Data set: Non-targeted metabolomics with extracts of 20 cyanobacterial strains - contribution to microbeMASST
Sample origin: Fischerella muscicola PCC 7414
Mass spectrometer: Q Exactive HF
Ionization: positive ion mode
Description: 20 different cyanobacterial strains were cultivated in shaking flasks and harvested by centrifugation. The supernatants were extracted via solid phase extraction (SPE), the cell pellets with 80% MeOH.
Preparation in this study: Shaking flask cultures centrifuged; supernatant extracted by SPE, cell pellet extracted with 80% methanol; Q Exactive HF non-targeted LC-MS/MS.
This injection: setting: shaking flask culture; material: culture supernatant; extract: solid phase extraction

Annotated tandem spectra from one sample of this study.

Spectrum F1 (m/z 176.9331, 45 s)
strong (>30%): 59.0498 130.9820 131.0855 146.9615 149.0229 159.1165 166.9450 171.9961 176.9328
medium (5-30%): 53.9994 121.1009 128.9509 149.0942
No annotation.

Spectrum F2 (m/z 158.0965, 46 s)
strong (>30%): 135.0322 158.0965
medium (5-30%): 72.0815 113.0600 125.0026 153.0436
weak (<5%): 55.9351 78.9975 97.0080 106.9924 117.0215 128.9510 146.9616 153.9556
No annotation.

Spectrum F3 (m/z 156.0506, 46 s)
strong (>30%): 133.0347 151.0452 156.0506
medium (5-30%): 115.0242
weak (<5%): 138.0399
No confident match or formula.

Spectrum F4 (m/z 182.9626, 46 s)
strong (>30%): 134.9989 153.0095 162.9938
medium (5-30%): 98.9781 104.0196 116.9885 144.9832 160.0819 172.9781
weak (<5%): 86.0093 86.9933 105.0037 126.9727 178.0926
Unknown.

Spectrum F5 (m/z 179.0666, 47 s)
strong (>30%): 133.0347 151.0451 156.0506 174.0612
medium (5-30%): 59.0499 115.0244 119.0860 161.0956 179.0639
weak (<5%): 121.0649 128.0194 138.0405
Unassigned.

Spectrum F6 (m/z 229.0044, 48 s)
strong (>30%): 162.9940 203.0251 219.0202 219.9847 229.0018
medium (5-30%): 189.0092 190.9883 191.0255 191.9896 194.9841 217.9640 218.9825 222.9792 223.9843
Not annotated.

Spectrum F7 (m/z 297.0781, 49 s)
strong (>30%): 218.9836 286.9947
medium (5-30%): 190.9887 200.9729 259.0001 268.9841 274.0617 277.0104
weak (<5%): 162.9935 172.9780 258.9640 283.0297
Unknown.

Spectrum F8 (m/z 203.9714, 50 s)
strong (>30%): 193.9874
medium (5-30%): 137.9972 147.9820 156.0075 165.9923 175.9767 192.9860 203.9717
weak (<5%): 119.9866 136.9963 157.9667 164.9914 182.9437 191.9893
No confident match or formula.

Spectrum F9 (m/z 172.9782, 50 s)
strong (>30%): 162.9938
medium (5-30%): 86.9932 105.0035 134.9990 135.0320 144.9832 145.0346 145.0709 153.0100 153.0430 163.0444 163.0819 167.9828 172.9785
Not annotated.

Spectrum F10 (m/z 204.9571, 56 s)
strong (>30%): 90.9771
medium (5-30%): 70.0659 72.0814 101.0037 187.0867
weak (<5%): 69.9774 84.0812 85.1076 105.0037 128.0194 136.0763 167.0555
Unknown.

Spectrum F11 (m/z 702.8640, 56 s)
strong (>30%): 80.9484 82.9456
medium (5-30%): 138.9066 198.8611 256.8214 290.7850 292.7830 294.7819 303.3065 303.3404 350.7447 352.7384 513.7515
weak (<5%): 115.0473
No annotation.

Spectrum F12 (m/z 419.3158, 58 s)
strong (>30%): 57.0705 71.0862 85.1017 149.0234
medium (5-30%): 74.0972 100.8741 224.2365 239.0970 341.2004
Formula only (level 4): C26H42O4, [M+H]+.
Peak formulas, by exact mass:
- 57.0705 C4H9+
- 71.0862 C5H11+
- 85.1017 C6H13+
- 149.0234 C8H5O3+
